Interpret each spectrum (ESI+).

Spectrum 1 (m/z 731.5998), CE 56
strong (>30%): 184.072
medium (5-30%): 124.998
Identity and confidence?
Level 3: SM 36:1;O2 | C41H83N2O6P | [M+H]+. Sum composition; the individual chains are not resolved. Eluted at 254 s.
Assigned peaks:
124.998 C2H6O4P+
184.072 C5H15NO4P+

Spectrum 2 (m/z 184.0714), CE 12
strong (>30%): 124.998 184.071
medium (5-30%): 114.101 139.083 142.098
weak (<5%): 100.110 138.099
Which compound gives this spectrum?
Ion formula C5H15NO4P+; adduct and structure open. May be an in-source fragment. Eluted at 255 s.
Assigned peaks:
124.998 C2H6O4P+ (C3H9N lost)
184.071 precursor

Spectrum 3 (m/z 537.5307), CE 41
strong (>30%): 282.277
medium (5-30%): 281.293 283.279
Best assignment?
Ion formula C34H69N2O2+; adduct and structure open. Eluted at 1046 s.
Assigned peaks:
282.277 C18H36NO+

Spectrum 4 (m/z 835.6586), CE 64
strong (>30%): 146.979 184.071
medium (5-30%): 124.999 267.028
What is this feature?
Ion formula C47H93N2NaO6P+; adduct and structure open. Likely class: Sphingolipids. This ion alone may not settle the call. Eluted at 249 s.

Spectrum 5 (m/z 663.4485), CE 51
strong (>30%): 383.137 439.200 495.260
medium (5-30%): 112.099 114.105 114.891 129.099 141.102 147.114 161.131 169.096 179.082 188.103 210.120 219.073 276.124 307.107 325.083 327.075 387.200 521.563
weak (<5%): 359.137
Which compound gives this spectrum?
Ion formula C42H64O4P+; adduct and structure open. Likely class: Organic phosphoric acids and derivatives. Eluted at 331 s.
Assigned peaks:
161.131 C12H17+
169.096 C6H18O3P+
179.082 C7H16O3P+
307.107 C16H20O4P+
327.075 C18H16O4P+
359.137 C20H24O4P+
383.137 C22H24O4P+
495.260 C30H40O4P+

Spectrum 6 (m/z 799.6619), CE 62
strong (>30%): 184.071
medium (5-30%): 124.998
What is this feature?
Lipid SM 41:2;O2 (C46H91N2O6P, [M+H]+); chains and positions are not fixed. Eluted at 263 s.
Assigned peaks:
184.071 C5H15NO4P+

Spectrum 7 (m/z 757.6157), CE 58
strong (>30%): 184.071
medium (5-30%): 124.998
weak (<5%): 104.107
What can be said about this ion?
Level 3: SM 38:2;O2 | C43H85N2O6P | [M+H]+. Eluted at 252 s.
Assigned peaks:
104.107 C5H14NO+
124.998 C2H6O4P+
184.071 C5H15NO4P+

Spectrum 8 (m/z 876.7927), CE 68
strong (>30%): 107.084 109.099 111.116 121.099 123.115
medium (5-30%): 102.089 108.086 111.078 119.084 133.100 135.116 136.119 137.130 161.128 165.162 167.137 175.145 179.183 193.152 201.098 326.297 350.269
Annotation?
Best ion formula, uncertain: C55H106NO6+. Eluted at 1057 s.
Assigned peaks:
107.084 C8H11+
109.099 C8H13+
111.116 C8H15+
119.084 C9H11+
121.099 C9H13+
123.115 C9H15+
133.100 C10H13+
135.116 C10H15+
137.130 C10H17+
165.162 C12H21+
175.145 C13H19+

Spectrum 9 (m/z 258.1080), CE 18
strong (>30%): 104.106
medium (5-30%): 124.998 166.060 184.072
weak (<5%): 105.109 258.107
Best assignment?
Ion formula C8H21NO6P+; adduct and structure open. Likely class: Glycerophospholipids. Eluted at 432 s.
Assigned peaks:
104.106 C5H14NO+
124.998 C2H6O4P+
184.072 C5H15NO4P+ (C3H6O2 lost)
258.107 precursor

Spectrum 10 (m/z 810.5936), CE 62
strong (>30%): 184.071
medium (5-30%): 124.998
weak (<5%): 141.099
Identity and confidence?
Ion C46H85NO8P+, likely [M+H]+ of C46H84NO8P; structure open. Likely class: Glycerophospholipids. Eluted at 308 s.
Assigned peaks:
124.998 C2H6O4P+
184.071 C5H15NO4P+

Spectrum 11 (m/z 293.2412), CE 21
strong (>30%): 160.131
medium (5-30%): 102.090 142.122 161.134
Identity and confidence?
Edetol, CC(O)CN(CCN(CC(C)O)CC(C)O)CC(C)O or a close isomer (C14H32N2O4, [M+H]+). Likely class: Organonitrogen compounds. Eluted at 1089 s.
Assigned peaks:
102.090 C5H12NO+
142.122 C8H16NO+
160.131 C8H18NO2+
Chance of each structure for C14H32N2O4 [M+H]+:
Edetol, CC(O)CN(CCN(CC(C)O)CC(C)O)CC(C)O: 0.47
none of these: 0.53

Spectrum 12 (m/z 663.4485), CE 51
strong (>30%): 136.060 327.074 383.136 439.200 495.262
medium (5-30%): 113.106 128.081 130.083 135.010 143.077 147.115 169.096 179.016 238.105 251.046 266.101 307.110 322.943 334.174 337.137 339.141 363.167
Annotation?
Ion formula C42H64O4P+; adduct and structure open. Likely class: Organic phosphoric acids and derivatives. Eluted at 448 s.
Assigned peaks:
147.115 C11H15+
169.096 C6H18O3P+
327.074 C18H16O4P+
363.167 C20H28O4P+
383.136 C22H24O4P+
439.200 C26H32O4P+

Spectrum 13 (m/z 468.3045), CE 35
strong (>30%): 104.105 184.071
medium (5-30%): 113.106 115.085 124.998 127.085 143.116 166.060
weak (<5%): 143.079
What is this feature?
lysophosphatidylcholine; LPC 14:0; C22H46NO7P; [M+H]+. Eluted at 285 s.
Assigned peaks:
104.105 C5H14NO+
124.998 C2H6O4P+
166.060 C5H13NO3P+
184.071 C5H15NO4P+

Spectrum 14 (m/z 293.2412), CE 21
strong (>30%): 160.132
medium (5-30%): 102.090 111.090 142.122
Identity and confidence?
Edetol, CC(O)CN(CCN(CC(C)O)CC(C)O)CC(C)O or a close isomer (C14H32N2O4, [M+H]+). Eluted at 1123 s.
Assigned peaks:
102.090 C5H12NO+
111.090 C6H11N2+
142.122 C8H16NO+
160.132 C8H18NO2+
Chance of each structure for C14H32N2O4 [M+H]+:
Edetol, CC(O)CN(CCN(CC(C)O)CC(C)O)CC(C)O: 0.47
none of these: 0.53

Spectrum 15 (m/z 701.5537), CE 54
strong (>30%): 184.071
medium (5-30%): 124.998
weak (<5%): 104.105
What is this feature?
Lipid SM 34:2;O2 (C39H77N2O6P, [M+H]+); chains and positions are not fixed. Eluted at 257 s.
Assigned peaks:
104.105 C5H14NO+
124.998 C2H6O4P+
184.071 C5H15NO4P+

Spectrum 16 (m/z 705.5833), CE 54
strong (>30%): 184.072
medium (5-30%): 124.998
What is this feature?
Ion formula C39H82N2O6P+; adduct and structure open. Eluted at 245 s.
Assigned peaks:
124.998 C2H6O4P+
184.072 C5H15NO4P+

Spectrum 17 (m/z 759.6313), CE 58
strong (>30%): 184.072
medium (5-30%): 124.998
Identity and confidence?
[M+H]+ of SM 38:1;O2, C43H87N2O6P (rule-based lipid annotation). Sum composition; the individual chains are not resolved. Eluted at 252 s.
Assigned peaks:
124.998 C2H6O4P+
184.072 C5H15NO4P+

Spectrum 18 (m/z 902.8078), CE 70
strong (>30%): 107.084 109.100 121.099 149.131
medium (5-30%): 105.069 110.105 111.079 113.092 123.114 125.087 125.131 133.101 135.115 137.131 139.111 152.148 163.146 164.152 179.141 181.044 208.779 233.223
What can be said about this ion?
Best ion formula, uncertain: C57H108NO6+. Eluted at 1059 s.
Assigned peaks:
105.069 C8H9+
107.084 C8H11+
109.100 C8H13+
111.079 C7H11O+
121.099 C9H13+
125.131 C9H17+
133.101 C10H13+
135.115 C10H15+
137.131 C10H17+
139.111 C9H15O+
149.131 C11H17+
163.146 C12H19+
179.141 C12H19O+
233.223 C17H29+

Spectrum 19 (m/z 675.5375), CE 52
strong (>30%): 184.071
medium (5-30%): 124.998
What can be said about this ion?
Ion C37H76N2O6P+, likely [M+H]+ of C37H75N2O6P; structure open. Eluted at 261 s.
Assigned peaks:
124.998 C2H6O4P+
184.071 C5H15NO4P+

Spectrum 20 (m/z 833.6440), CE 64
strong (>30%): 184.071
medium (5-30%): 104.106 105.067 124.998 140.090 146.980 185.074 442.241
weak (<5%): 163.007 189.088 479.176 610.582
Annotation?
Ion formula C47H91N2NaO6P+; adduct and structure open. Likely class: Sphingolipids. This ion alone may not settle the call. Eluted at 252 s.
Assigned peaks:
104.106 C5H14NO+
146.980 C2H5NaO4P+
189.088 C12H13O2+
610.582 C40H77NNaO+

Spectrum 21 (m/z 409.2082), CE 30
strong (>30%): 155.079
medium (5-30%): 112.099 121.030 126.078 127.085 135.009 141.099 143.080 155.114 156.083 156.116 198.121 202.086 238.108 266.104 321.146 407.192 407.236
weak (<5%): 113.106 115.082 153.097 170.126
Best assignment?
C19H30ClN6O2+ fits the precursor and fragments; [M+H]+ of C19H29ClN6O2. Structure not assigned. Eluted at 896 s.
Assigned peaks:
113.106 C6H13N2+
127.085 C6H11N2O+
143.080 C6H11N2O2+
170.126 C8H16N3O+
198.121 C9H16N3O2+
238.108 C12H17ClN3+
266.104 C15H19ClO2+•

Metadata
Species: Homo sapiens
Mass spectrometer: Agilent 6550 QTOF
Method: HILIC positive mode
Clinical group: unexplained infertility
Material: follicular fluid
Sample: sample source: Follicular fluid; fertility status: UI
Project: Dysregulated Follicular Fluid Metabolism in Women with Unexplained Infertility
